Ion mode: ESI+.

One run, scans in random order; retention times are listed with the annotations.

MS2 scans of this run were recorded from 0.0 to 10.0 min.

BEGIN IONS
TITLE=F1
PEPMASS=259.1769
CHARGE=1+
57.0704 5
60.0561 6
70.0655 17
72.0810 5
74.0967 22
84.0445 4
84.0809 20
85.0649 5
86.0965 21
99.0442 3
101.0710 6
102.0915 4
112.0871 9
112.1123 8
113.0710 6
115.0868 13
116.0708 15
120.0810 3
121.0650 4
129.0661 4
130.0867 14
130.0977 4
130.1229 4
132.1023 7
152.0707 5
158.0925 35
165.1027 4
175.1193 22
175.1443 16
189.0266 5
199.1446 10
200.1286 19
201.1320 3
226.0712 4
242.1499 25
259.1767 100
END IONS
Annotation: [M+H]+ of C11H22N4O3. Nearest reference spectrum Arg-C5:0, CCCCC(=O)NC(CCCNC(=N)N)C(=O)O; the fit is partial, so an isomer is as likely. Retention 0.8 min.
Peaks:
  57.0704 C4H9+
  70.0655 C4H8N+
  72.0810 C4H10N+
  85.0649 C5H9O+
  86.0965 C5H12N+
  102.0915 C5H12NO+
  112.0871 C5H10N3+
  113.0710 C5H9N2O+
  115.0868 C5H11N2O+
  116.0708 C5H10NO2+
  130.0977 C5H12N3O+
  158.0925 C6H12N3O2+
  175.1193 C6H15N4O2+ (C5H8O lost)
  199.1446 C10H19N2O2+ (CH4N2O lost)
  200.1286 C10H18NO3+ (CH5N3 lost)
  242.1499 C11H20N3O3+ (NH3 lost)
  259.1767 precursor

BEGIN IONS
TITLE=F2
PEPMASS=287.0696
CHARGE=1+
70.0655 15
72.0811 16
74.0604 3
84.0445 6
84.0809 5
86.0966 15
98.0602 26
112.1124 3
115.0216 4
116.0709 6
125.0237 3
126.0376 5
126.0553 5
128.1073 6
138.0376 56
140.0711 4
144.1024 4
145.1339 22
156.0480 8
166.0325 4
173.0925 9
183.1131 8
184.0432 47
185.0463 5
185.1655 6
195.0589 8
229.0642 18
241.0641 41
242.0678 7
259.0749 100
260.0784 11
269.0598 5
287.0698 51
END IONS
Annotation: Ion C11H15N2O5S+, likely [M+H]+ of C11H14N2O5S; structure open. Confidence 0.74. Retention 0.7 min.
Peaks:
  70.0655 C4H8N+
  72.0811 C4H10N+
  84.0445 C4H6NO+
  84.0809 C5H10N+
  86.0966 C5H12N+
  98.0602 C5H8NO+
  116.0709 C5H10NO2+
  126.0376 C6H8NS+
  126.0553 C6H8NO2+
  138.0376 C7H8NS+
  140.0711 C7H10NO2+
  156.0480 C7H10NOS+
  173.0925 C7H13N2O3+
  183.1131 C9H15N2O2+
  184.0432 C8H10NO2S+
  195.0589 C9H11N2OS+ (C2H4O4 lost)
  229.0642 C9H13N2O3S+ (C2H2O2 lost)
  241.0641 C10H13N2O3S+ (CH2O2 lost)
  259.0749 C10H15N2O4S+ (CO lost)
  269.0598 C11H13N2O4S+ (H2O lost)
  287.0698 precursor

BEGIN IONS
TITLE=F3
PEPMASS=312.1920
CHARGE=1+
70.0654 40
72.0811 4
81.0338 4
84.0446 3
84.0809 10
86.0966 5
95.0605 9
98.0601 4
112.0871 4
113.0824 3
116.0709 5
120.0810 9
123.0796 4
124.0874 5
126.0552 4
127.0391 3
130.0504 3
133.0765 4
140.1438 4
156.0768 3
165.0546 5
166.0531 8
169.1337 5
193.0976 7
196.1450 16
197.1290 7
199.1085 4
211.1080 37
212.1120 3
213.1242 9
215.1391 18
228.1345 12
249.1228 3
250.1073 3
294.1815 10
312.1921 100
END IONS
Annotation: Tentative composition C15H26N3O4+. Confidence 0.57. Retention 0.7 min.
Chance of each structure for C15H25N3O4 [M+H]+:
  Val-pro-pro, CC(C)C(N)C(=O)N1CCCC1C(=O)N1CCCC1C(=O)O, p=0.23
  Pro-Val-Pro, CC(C)C(NC(=O)C1CCCN1)C(=O)N1CCCC1C(=O)O, p=0.05
  Pro-Pro-Val, CC(C)C(NC(=O)C1CCCN1C(=O)C1CCCN1)C(=O)O, p=0.03
  not listed, p=0.69
Peaks:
  70.0654 C4H8N+
  72.0811 C4H10N+
  81.0338 C5H5O+
  84.0446 C4H6NO+
  84.0809 C5H10N+
  86.0966 C5H12N+
  95.0605 C5H7N2+
  98.0601 C5H8NO+
  112.0871 C5H10N3+
  116.0709 C5H10NO2+
  120.0810 C8H10N+
  124.0874 C6H10N3+
  126.0552 C6H8NO2+
  127.0391 C6H7O3+
  130.0504 C5H8NO3+
  133.0765 C8H9N2+
  140.1438 C9H18N+
  156.0768 C6H10N3O2+
  165.0546 C9H9O3+
  166.0531 C11H6N2+•
  169.1337 C9H17N2O+
  193.0976 C10H13N2O2+
  196.1450 C10H18N3O+
  197.1290 C10H17N2O2+
  199.1085 C9H15N2O3+
  211.1080 C10H15N2O3+
  213.1242 C10H17N2O3+ (C5H9NO lost)
  215.1391 C10H19N2O3+ (C5H7NO lost)
  228.1345 C10H18N3O3+ (C5H8O lost)
  294.1815 C15H24N3O3+ (H2O lost)
  312.1921 precursor

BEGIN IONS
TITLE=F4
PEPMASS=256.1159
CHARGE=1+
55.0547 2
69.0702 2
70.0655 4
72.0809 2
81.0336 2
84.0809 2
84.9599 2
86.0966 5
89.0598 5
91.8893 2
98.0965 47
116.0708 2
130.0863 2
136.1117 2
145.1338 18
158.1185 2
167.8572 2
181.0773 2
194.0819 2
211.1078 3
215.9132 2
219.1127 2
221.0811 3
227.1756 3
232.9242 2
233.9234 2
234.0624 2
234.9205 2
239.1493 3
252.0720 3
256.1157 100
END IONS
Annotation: Ion C10H19NNaO5+, likely [M+Na]+ of C10H19NO5; structure open. Another ion of the same compound would help confirm this. Confidence 0.93. Retention 1.8 min.
Peaks:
  69.0702 C5H9+
  70.0655 C4H8N+
  84.0809 C5H10N+
  86.0966 C5H12N+
  89.0598 C4H9O2+
  98.0965 C6H12N+
  116.0708 C5H10NO2+
  158.1185 C8H16NO2+ (C2H3NaO3 lost)
  256.1157 precursor

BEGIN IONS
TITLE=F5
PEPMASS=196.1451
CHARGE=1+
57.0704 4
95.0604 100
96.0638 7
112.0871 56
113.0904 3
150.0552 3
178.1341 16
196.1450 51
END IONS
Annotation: Ion formula C10H18N3O+; adduct and structure open. Confidence 1.00. Retention 0.7 min.
Peaks:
  95.0604 C5H7N2+
  112.0871 C5H10N3+ (C5H8O lost)
  178.1341 C10H16N3+ (H2O lost)
  196.1450 precursor

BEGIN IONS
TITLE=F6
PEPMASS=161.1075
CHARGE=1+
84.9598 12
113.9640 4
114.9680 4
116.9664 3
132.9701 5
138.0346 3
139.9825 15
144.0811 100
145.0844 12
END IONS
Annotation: Ion C10H13N2+, likely [M+H]+ of C10H12N2; structure open. Class: Indoles and derivatives. Confidence 0.97. Retention 1.4 min.
Chance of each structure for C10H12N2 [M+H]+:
  Tryptamine, NCCc1c[nH]c2ccccc12, p=0.19
  1-(1H-indol-3-yl)ethanamine, CC(N)c1c[nH]c2ccccc12, p=0.03
  not listed, p=0.78
Peaks:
  144.0811 C10H10N+ (NH3 lost)

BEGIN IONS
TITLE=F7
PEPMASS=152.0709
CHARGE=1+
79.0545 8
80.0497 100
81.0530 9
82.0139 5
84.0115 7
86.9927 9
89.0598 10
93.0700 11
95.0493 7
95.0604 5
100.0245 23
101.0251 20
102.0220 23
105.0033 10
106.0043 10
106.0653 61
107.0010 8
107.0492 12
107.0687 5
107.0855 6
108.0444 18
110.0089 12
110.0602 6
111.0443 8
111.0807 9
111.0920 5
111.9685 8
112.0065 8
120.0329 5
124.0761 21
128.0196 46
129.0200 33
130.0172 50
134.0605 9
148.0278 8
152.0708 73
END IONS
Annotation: Ion formula C8H10NO2+; adduct and structure open. May be an in-source fragment. Confidence 0.98. Retention 1.4 min.
Peaks:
  79.0545 C6H7+ (C2H3NO2 lost)
  80.0497 C5H6N+ (C3H4O2 lost)
  93.0700 C7H9+ (CHNO2 lost)
  95.0493 C6H7O+ (C2H3NO lost)
  106.0653 C7H8N+ (CH2O2 lost)
  107.0492 C7H7O+ (CH3NO lost)
  108.0444 C6H6NO+ (C2H4O lost)
  110.0602 C6H8NO+ (C2H2O lost)
  111.0443 C6H7O2+ (C2H3N lost)
  124.0761 C7H10NO+ (CO lost)
  134.0605 C8H8NO+ (H2O lost)
  152.0708 precursor

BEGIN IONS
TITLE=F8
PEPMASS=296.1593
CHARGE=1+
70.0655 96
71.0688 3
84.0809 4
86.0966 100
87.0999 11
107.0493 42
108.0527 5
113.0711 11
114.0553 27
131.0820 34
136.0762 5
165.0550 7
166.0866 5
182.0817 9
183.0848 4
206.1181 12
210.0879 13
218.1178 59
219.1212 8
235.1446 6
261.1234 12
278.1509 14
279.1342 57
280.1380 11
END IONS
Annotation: Ion formula C14H22N3O4+; adduct and structure open. Confidence 0.98. Retention 1.3 min.
Peaks:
  70.0655 C4H8N+
  86.0966 C5H12N+
  107.0493 C7H7O+
  113.0711 C5H9N2O+
  114.0553 C5H8NO2+
  131.0820 C5H11N2O2+
  136.0762 C8H10NO+
  165.0550 C9H9O3+
  166.0866 C9H12NO2+
  182.0817 C9H12NO3+
  206.1181 C12H16NO2+ (C2H6N2O2 lost)
  210.0879 C9H12N3O3+ (C5H10O lost)
  218.1178 C13H16NO2+ (CH6N2O2 lost)
  235.1446 C13H19N2O2+ (CH3NO2 lost)
  261.1234 C14H17N2O3+ (H2O + NH3 lost)
  278.1509 C14H20N3O3+ (H2O lost)
  279.1342 C14H19N2O4+ (NH3 lost)

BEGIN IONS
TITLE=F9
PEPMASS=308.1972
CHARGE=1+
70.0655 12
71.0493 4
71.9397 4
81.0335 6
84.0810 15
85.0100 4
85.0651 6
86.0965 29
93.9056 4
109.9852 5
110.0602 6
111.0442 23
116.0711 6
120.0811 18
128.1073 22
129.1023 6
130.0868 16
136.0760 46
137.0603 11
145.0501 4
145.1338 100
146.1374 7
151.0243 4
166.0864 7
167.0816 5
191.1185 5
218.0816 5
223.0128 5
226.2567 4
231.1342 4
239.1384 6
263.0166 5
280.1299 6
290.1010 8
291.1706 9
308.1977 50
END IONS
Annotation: Ion C16H26N3O3+, likely [M+H]+ of C16H25N3O3; structure open. Confidence 0.91. Retention 1.1 min.
Chance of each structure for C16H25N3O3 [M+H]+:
  CC(=O)NCCCCCNC(=O)C(N)Cc1ccc(O)cc1 (in silico), p=0.14
  not listed, p=0.86
Peaks:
  70.0655 C4H8N+
  71.0493 C4H7O+
  81.0335 C5H5O+
  84.0810 C5H10N+
  85.0651 C5H9O+
  86.0965 C5H12N+
  110.0602 C6H8NO+
  111.0442 C6H7O2+
  116.0711 C5H10NO2+
  120.0811 C8H10N+
  128.1073 C7H14NO+
  129.1023 C6H13N2O+
  130.0868 C6H12NO2+
  136.0760 C8H10NO+
  137.0603 C8H9O2+
  145.1338 C7H17N2O+
  166.0864 C9H12NO2+
  167.0816 C8H11N2O2+
  191.1185 C11H15N2O+
  291.1706 C16H23N2O3+ (NH3 lost)
  308.1977 precursor

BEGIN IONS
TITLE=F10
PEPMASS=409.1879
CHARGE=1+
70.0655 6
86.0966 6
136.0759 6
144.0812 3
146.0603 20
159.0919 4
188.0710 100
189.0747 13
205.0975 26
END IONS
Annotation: Ion formula C22H25N4O4+; adduct and structure open. Class: Indoles and derivatives. Confidence 0.99. Retention 1.0 min.
Chance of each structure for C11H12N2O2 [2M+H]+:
  Tryptophan, NC(Cc1c[nH]c2ccccc12)C(=O)O, p=0.30
  not listed, p=0.70
Peaks:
  70.0655 C4H8N+
  86.0966 C5H12N+
  136.0759 C8H10NO+
  146.0603 C9H8NO+
  159.0919 C10H11N2+
  188.0710 C11H10NO2+
  205.0975 C11H13N2O2+

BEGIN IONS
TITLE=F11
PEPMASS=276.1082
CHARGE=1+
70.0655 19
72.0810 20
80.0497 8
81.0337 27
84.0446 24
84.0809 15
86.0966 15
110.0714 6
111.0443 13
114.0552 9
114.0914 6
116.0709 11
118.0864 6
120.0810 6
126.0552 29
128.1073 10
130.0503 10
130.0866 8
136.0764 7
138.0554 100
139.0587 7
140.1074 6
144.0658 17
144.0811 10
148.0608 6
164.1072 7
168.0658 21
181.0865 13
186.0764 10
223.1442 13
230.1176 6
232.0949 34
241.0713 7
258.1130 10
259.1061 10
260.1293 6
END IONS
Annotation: Ion formula C11H18NO7+; adduct and structure open. Confidence 1.00. Retention 0.8 min.
Peaks:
  70.0655 C4H8N+
  72.0810 C4H10N+
  80.0497 C5H6N+
  81.0337 C5H5O+
  84.0446 C4H6NO+
  84.0809 C5H10N+
  86.0966 C5H12N+
  111.0443 C6H7O2+
  114.0552 C5H8NO2+
  114.0914 C6H12NO+
  116.0709 C5H10NO2+
  118.0864 C5H12NO2+
  120.0810 C8H10N+
  126.0552 C6H8NO2+
  128.1073 C7H14NO+
  130.0503 C5H8NO3+
  130.0866 C6H12NO2+
  136.0764 C8H10NO+
  138.0554 C7H8NO2+
  140.1074 C8H14NO+
  144.0658 C6H10NO3+
  144.0811 C10H10N+
  148.0608 C5H10NO4+
  164.1072 C10H14NO+
  168.0658 C8H10NO3+
  181.0865 C10H13O3+ (CH5NO4 lost)
  186.0764 C8H12NO4+ (C3H6O3 lost)
  241.0713 C11H13O6+ (H2O + NH3 lost)
  259.1061 C11H17NO6+•

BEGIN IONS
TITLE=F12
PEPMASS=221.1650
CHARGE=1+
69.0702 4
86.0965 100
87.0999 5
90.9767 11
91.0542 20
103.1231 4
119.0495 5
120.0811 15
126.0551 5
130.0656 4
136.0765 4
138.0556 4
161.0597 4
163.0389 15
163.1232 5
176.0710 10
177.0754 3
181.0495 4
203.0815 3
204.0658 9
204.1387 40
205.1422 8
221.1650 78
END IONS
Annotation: Ion C13H21N2O+, likely [M+H]+ of C13H20N2O; structure open. Confidence 0.96. Retention 1.8 min.
Chance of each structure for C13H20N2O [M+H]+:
  N-(5-aminopentyl)-2-phenylacetamide, NCCCCCNC(=O)Cc1ccccc1 (in silico), p=0.23
  not listed, p=0.77
Peaks:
  69.0702 C5H9+
  86.0965 C5H12N+
  91.0542 C7H7+
  119.0495 C8H7O+
  120.0811 C8H10N+
  136.0765 C8H10NO+ (C5H11N lost)
  163.1232 C10H15N2+ (C3H6O lost)
  204.1387 C13H18NO+ (NH3 lost)
  221.1650 precursor

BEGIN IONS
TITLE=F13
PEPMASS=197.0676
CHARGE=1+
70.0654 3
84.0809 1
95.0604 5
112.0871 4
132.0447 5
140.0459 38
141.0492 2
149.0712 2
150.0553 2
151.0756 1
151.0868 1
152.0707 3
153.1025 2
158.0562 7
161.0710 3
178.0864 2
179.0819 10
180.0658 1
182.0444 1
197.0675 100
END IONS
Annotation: Ion C7H9N4O3+, likely [M+H]+ of C7H8N4O3; structure open. Confidence 0.95. Retention 0.9 min.
Chance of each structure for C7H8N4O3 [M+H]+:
  1,7-dimethyluric acid, Cn1c(=O)[nH]c2[nH]c(=O)n(C)c2c1=O, p=0.27
  1,9-dimethyluric acid, Cn1c(=O)[nH]c2c([nH]c(=O)n2C)c1=O, p=0.04
  1,3-dimethyluric acid, Cn1c(=O)c2[nH]c(=O)[nH]c2n(C)c1=O, p=0.04
  not listed, p=0.65
Peaks:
  70.0654 C4H8N+
  95.0604 C5H7N2+
  140.0459 C5H6N3O2+ (C2H3NO lost)
  158.0562 C5H8N3O3+ (C2HN lost)
  197.0675 precursor

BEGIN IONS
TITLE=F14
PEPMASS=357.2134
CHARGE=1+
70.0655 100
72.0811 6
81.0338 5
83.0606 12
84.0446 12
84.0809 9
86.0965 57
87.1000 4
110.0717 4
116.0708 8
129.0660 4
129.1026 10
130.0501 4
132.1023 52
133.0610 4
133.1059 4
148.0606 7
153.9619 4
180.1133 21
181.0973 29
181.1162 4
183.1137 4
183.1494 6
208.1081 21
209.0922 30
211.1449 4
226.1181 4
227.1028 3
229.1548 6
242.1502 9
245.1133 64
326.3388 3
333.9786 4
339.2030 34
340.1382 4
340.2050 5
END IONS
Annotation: Ion C16H29N4O5+, likely [M+H]+ of C16H28N4O5; structure open. Confidence 0.98. Retention 0.8 min.
Peaks:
  70.0655 C4H8N+
  72.0811 C4H10N+
  81.0338 C5H5O+
  83.0606 C4H7N2+
  84.0446 C4H6NO+
  84.0809 C5H10N+
  86.0965 C5H12N+
  110.0717 C5H8N3+
  116.0708 C5H10NO2+
  129.1026 C6H13N2O+
  130.0501 C5H8NO3+
  132.1023 C6H14NO2+
  148.0606 C5H10NO4+
  180.1133 C9H14N3O+
  181.0973 C9H13N2O2+
  183.1494 C10H19N2O+
  208.1081 C10H14N3O2+
  209.0922 C10H13N2O3+
  211.1449 C11H19N2O2+
  229.1548 C11H21N2O3+
  242.1502 C11H20N3O3+
  245.1133 C10H17N2O5+
  339.2030 C16H27N4O4+ (H2O lost)

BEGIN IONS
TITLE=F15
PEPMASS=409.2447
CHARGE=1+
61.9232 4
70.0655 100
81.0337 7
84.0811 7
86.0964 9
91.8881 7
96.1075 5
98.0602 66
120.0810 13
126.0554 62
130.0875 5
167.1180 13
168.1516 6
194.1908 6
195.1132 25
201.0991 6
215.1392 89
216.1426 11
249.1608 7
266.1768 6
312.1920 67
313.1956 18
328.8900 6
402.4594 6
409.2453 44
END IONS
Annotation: Ion C20H33N4O5+, likely [M+H]+ of C20H32N4O5; structure open. Confidence 0.99. Retention 1.3 min.
Chance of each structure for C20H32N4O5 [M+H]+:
  CC(C)C(NC(=O)C1CCCN1C(=O)C1CCCN1C(=O)C1CCCN1)C(=O)O (in silico), p=0.22
  not listed, p=0.78
Peaks:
  70.0655 C4H8N+
  81.0337 C5H5O+
  84.0811 C5H10N+
  86.0964 C5H12N+
  98.0602 C5H8NO+
  120.0810 C8H10N+
  126.0554 C6H8NO2+
  167.1180 C9H15N2O+
  194.1908 C13H24N+
  195.1132 C10H15N2O2+
  201.0991 C7H13N4O3+
  215.1392 C10H19N2O3+
  249.1608 C14H21N2O2+
  312.1920 C15H26N3O4+ (C5H7NO lost)
  409.2453 precursor

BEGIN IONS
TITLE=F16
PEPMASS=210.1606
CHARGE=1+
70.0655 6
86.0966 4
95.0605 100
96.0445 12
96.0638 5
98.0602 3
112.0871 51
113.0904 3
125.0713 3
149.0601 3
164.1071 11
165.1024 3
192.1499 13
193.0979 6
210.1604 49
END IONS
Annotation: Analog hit: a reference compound | CCCCC(=O)NCCc1c[nH]cn1 | [M+H]+ | delta +14.0157 | +CH2. Formula C11H19N3O, [M+H]+. Treat the relationship as a lead only. Retention 1.8 min.
Peaks:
  70.0655 C4H8N+
  95.0605 C5H7N2+
  96.0445 C5H6NO+
  112.0871 C5H10N3+ (C6H10O lost)
  164.1071 C10H14NO+ (CH6N2 lost)
  192.1499 C11H18N3+ (H2O lost)
  210.1604 precursor

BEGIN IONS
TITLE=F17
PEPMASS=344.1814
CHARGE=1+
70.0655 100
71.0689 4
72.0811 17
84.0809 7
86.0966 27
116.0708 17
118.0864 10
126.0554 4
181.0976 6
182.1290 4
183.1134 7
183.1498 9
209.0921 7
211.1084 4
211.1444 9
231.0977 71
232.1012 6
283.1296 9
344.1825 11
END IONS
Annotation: Ion C15H26N3O6+, likely [M+H]+ of C15H25N3O6; structure open. Confidence 0.96. Retention 0.7 min.
Chance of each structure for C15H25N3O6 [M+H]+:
  Ile-Asp-Pro, CCC(C)C(N)C(=O)NC(CC(=O)O)C(=O)N1CCCC1C(=O)O, p=0.49
  Leu-Asp-Pro, CC(C)CC(N)C(=O)NC(CC(=O)O)C(=O)N1CCCC1C(=O)O, p=0.11
  not listed, p=0.40
Peaks:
  70.0655 C4H8N+
  72.0811 C4H10N+
  84.0809 C5H10N+
  86.0966 C5H12N+
  116.0708 C5H10NO2+
  118.0864 C5H12NO2+
  181.0976 C9H13N2O2+
  182.1290 C9H16N3O+
  183.1134 C9H15N2O2+
  183.1498 C10H19N2O+
  209.0921 C10H13N2O3+
  211.1444 C11H19N2O2+
  231.0977 C9H15N2O5+
  283.1296 C13H19N2O5+ (C2H7NO lost)
  344.1825 precursor

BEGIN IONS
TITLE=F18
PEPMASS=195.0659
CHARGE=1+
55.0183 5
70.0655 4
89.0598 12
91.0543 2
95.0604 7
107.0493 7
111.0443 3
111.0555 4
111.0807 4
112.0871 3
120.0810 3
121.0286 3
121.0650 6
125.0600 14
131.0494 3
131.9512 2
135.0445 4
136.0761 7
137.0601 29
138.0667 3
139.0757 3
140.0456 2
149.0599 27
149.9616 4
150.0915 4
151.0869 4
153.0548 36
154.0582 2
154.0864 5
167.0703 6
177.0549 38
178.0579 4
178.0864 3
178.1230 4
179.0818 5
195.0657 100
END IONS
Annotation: Best formula C10H10O4 as [M+H]+; not identified further. Retention 1.0 min.
Peaks:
  55.0183 C3H3O+
  91.0543 C7H7+
  107.0493 C7H7O+ (C3H4O3 lost)
  111.0443 C6H7O2+ (C4H4O2 lost)
  111.0807 C7H11O+ (C3O3 lost)
  121.0286 C7H5O2+ (C3H6O2 lost)
  121.0650 C8H9O+ (C2H2O3 lost)
  125.0600 C7H9O2+ (C3H2O2 lost)
  131.0494 C9H7O+ (CH2O2 + H2O lost)
  135.0445 C8H7O2+ (C2H4O2 lost)
  137.0601 C8H9O2+ (C2H2O2 lost)
  139.0757 C8H11O2+ (C2O2 lost)
  149.0599 C9H9O2+ (CH2O2 lost)
  153.0548 C8H9O3+ (C2H2O lost)
  167.0703 C9H11O3+ (CO lost)
  177.0549 C10H9O3+ (H2O lost)
  195.0657 precursor
